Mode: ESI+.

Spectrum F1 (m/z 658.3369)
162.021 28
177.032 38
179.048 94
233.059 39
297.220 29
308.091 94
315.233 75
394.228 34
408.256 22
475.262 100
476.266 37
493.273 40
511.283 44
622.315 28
Main product ions: 622.315 C31H48N3O8S+, 408.256 C23H38NO3S+, 394.228 C18H36NO6S+, 315.233 C21H31O2+, 308.091 C10H18N3O6S+. Likely formula C31H51N3O10S ([M+H]+, ion C31H52N3O10S+). Class: Carboxylic acids and derivatives. Confidence 0.97. Retention 345 s.

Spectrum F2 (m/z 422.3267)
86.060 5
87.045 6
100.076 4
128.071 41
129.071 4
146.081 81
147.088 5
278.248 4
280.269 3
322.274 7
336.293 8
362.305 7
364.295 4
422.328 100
Tentative composition C25H44NO4+. Confidence 0.72. Retention 379 s.

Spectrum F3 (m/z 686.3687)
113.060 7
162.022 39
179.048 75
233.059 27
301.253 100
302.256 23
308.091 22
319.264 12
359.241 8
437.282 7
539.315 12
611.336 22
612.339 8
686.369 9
Fragments: 301.253 C21H33O+, 179.048 C5H11N2O3S+. Likely formula C33H55N3O10S ([M+H]+, ion C33H56N3O10S+). Class: Carboxylic acids and derivatives. Confidence 0.96. Retention 379 s.

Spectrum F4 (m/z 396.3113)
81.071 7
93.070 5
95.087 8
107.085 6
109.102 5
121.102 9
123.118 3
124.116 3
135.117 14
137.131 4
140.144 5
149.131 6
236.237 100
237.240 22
Main product ions: 236.237 C16H30N+, 135.117 C10H15+, 121.102 C9H13+. Ion formula C23H42NO4+; adduct and structure open. Confidence 0.94. Retention 380 s.

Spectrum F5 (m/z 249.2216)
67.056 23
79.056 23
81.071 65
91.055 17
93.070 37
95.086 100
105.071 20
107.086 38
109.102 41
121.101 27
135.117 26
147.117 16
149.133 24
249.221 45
Main product ions: 109.102 C8H13+, 107.086 C8H11+, 95.086 C7H11+, 81.071 C6H9+. Ion formula C17H29O+; adduct and structure open. Confidence 1.00. Retention 416 s.

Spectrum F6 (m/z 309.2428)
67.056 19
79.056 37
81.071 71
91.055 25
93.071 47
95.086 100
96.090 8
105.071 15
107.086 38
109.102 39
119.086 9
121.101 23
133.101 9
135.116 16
Peaks explained: 109.102 C8H13+, 95.086 C7H11+, 93.071 C7H9+. Ion formula C19H33O3+; adduct and structure open. Confidence 1.00. Retention 417 s.
Candidates for C19H34O4 [M+H-H2O]+, with the chance of each: Avocadyne Acetate, C#CCCCCCCCCCCCC(O)CC(O)COC(C)=O 0.11; something else 0.89

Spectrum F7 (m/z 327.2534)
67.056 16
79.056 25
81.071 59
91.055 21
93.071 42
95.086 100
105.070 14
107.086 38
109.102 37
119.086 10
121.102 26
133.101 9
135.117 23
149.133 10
Fragment formulas: 107.086 C8H11+, 95.086 C7H11+, 93.071 C7H9+. Likely formula C19H34O4 ([M+H]+, ion C19H35O4+). Class: Fatty Acyls. Confidence 0.81. Retention 417 s.
Candidates for C19H34O4 [M+H]+, with the chance of each: Avocadyne Acetate, C#CCCCCCCCCCCCC(O)CC(O)COC(C)=O 0.30; 1,2-dihydroxyheptadec-16-yn-4-yl acetate, C#CCCCCCCCCCCCC(CC(O)CO)OC(C)=O 0.05; something else 0.65

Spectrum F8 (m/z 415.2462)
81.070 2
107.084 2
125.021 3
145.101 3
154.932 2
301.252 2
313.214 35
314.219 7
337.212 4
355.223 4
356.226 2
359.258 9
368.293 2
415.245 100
Fragments: 313.214 C19H30NaO2+, 301.252 C21H33O+, 145.101 C11H13+, 125.021 C4H6NaO3+, 81.070 C6H9+. Likely formula C23H36O5 ([M+Na]+, ion C23H36NaO5+). Confidence 0.90. Retention 425 s.

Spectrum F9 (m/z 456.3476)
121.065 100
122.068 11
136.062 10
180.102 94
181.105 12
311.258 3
Fragments: 180.102 C10H14NO2+, 121.065 C8H9O+. Tentative composition C29H46NO3+. Confidence 0.79. Retention 427 s.

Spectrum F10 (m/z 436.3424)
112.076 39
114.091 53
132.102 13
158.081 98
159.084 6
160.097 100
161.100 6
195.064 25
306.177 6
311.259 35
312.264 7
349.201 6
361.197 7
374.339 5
Main product ions: 311.259 C19H35O3+, 160.097 C7H14NO3+, 158.081 C7H12NO3+, 132.102 C6H14NO2+, 114.091 C6H12NO+, 112.076 C6H10NO+. Tentative composition C26H46NO4+. Confidence 0.81. Retention 431 s.

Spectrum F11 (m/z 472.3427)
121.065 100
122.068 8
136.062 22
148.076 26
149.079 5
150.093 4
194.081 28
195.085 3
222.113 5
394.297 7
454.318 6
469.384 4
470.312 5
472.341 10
Ion formula C29H46NO4+; adduct and structure open. Confidence 0.99. Retention 432 s.

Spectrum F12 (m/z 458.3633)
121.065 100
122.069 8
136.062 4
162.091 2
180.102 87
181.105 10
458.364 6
Fragments: 180.102 C10H14NO2+, 121.065 C8H9O+. Formula only (level 4): C29H47NO3, [M+H]+. Retention 438 s.

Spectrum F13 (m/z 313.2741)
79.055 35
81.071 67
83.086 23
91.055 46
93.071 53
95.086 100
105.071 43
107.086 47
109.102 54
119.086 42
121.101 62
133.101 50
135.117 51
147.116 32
Ion formula C19H37O3+; adduct and structure open. Another ion of the same compound would help confirm this. Confidence 0.96. Retention 439 s.

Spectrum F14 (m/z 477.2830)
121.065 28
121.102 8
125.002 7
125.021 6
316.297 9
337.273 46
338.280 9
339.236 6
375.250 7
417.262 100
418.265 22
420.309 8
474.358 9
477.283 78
Fragments: 417.262 C23H38NaO5+, 337.273 C19H38NaO3+, 121.065 C8H9O+. Likely formula C25H42O7 ([M+Na]+, ion C25H42NaO7+). Confidence 0.93. Retention 442 s.
Candidates for C25H42O7 [M+Na]+, with the chance of each: COC1CCC(C)(OC(C)=O)C2OC(CC1(C)O)C1C2C(C(C)C)CCC1(C)OC(C)=O 0.12; something else 0.88

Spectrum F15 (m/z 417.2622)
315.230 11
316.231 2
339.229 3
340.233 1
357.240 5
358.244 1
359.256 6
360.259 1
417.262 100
Peaks explained: 359.256 C21H36NaO3+, 357.240 C21H34NaO3+, 315.230 C19H32NaO2+. Likely formula C23H38O5 ([M+Na]+, ion C23H38NaO5+). Confidence 0.96. Retention 445 s.

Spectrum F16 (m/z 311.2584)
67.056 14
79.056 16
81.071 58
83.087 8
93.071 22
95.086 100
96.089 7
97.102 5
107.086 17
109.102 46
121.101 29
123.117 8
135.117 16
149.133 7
Peaks explained: 121.101 C9H13+, 109.102 C8H13+, 95.086 C7H11+. Ion formula C19H35O3+; adduct and structure open. Class: Fatty Acyls. Confidence 1.00. Retention 460 s.

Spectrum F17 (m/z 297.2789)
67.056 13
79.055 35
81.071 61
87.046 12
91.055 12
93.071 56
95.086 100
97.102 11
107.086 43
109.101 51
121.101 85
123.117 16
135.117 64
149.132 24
Assigned ions: 135.117 C10H15+, 121.101 C9H13+, 109.101 C8H13+, 107.086 C8H11+, 95.086 C7H11+, 93.071 C7H9+. Ion formula C19H37O2+; adduct and structure open. Confidence 1.00. Retention 462 s.

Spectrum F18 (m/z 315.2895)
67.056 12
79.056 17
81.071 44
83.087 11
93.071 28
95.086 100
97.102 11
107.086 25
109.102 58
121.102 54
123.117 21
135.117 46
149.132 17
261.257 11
Assigned ions: 121.102 C9H13+, 109.102 C8H13+, 95.086 C7H11+. Likely formula C19H38O3 ([M+H]+, ion C19H39O3+). Confidence 0.95. Retention 462 s.

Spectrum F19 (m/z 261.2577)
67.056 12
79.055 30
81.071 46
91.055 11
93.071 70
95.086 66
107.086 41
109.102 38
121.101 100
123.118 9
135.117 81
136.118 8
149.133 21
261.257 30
Fragments: 135.117 C10H15+, 121.101 C9H13+, 109.102 C8H13+, 107.086 C8H11+, 95.086 C7H11+, 93.071 C7H9+. Ion formula C19H33+; adduct and structure open. Confidence 1.00. Retention 463 s.

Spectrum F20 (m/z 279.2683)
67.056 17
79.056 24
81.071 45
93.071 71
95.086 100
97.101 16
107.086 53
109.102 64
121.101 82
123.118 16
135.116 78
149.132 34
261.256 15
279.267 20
Fragment formulas: 121.101 C9H13+, 95.086 C7H11+, 93.071 C7H9+. Ion formula C19H35O+; adduct and structure open. Confidence 1.00. Retention 463 s.

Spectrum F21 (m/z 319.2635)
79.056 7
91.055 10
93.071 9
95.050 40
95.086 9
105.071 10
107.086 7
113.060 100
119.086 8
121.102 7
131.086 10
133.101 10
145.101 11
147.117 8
Peaks explained: 145.101 C11H13+, 131.086 C10H11+, 113.060 C6H9O2+, 105.071 C8H9+, 95.050 C6H7O+, 91.055 C7H7+. Ion formula C21H35O2+; adduct and structure open. Confidence 1.00. Retention 467 s.

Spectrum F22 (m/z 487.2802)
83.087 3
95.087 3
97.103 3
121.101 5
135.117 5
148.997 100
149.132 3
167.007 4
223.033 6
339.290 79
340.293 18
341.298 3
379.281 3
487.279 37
Fragments: 339.290 C21H39O3+, 148.997 C2H7NaO4P+, 135.117 C10H15+, 121.101 C9H13+. Likely formula C23H45O7P ([M+Na]+, ion C23H45NaO7P+). Class: Glycerophospholipids. Confidence 0.95. Retention 468 s.
Candidates for C23H45O7P [M+Na]+, with the chance of each: CCCCCCCCC=CCCCCCCCC(=O)OCC(O)COP(=O)(O)OCC 0.45; CCCCCCCCC=CCCCCCCCC(=O)OCC(O)COP(=O)(OC)OC 0.25; something else 0.30

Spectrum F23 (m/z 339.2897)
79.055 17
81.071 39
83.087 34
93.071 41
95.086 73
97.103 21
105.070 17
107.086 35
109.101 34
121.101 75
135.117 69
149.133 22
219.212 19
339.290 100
Assigned ions: 135.117 C10H15+, 121.101 C9H13+, 95.086 C7H11+. Ion formula C21H39O3+; adduct and structure open. May be an in-source fragment. Confidence 1.00. Possibly an in-source product of F22. Retention 468 s.

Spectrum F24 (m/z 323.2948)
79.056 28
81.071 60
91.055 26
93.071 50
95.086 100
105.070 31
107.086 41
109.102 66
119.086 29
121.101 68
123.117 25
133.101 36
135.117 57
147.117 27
Fragments: 121.101 C9H13+, 95.086 C7H11+. Ion formula C21H39O2+; adduct and structure open. Confidence 1.00. Retention 472 s.

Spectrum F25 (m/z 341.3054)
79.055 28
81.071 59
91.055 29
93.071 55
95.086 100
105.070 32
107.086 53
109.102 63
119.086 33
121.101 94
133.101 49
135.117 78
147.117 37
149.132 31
Assigned ions: 121.101 C9H13+, 95.086 C7H11+. Ion formula C21H41O3+; adduct and structure open. Confidence 1.00. Retention 472 s.

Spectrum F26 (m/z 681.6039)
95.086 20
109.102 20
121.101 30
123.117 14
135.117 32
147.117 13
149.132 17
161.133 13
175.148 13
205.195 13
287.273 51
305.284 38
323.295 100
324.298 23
Fragment formulas: 323.295 C21H39O2+, 305.284 C21H37O+, 287.273 C21H35+. Ion formula C42H81O6+; adduct and structure open. Confidence 0.98. Retention 472 s.

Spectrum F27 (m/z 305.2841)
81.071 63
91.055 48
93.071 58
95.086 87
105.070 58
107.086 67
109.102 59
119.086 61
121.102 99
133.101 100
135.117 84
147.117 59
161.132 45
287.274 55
Fragments: 133.101 C10H13+, 121.102 C9H13+, 95.086 C7H11+. Ion formula C21H37O+; adduct and structure open. Confidence 1.00. Retention 472 s.

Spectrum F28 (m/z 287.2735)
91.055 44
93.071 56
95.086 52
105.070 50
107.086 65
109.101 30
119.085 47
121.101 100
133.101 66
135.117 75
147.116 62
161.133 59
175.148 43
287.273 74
Fragment formulas: 161.133 C12H17+, 135.117 C10H15+, 133.101 C10H13+, 121.101 C9H13+, 107.086 C8H11+, 93.071 C7H9+. Ion formula C21H35+; adduct and structure open. Confidence 0.99. Retention 473 s.

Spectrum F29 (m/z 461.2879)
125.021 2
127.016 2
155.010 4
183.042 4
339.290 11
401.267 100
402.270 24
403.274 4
Likely formula C25H42O6 ([M+Na]+, ion C25H42NaO6+). Confidence 0.99. Retention 480 s.

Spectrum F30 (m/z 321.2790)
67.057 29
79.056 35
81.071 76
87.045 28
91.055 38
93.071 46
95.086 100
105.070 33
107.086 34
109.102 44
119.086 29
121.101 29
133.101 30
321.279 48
Peaks explained: 95.086 C7H11+, 93.071 C7H9+. Ion formula C21H37O2+; adduct and structure open. Confidence 1.00. Retention 481 s.
Candidates for C21H38O3 [M+H-H2O]+, with the chance of each: 1,2-dihydroxyhenicosa-12,15-dien-4-one, CCCCCC=CCC=CCCCCCCCC(=O)CC(O)CO 0.10; something else 0.90

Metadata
Source given for the study: food metagenome
Acquired on: maXis
Sample metadata: method: C18 reverse phase, positive ESI, maXis Impact HD; material: food; extract: ethanol-water
Title: GFOP - Food - Plate1-26;28
Tags: Food, Global FoodOmics, GFOP, Beverage
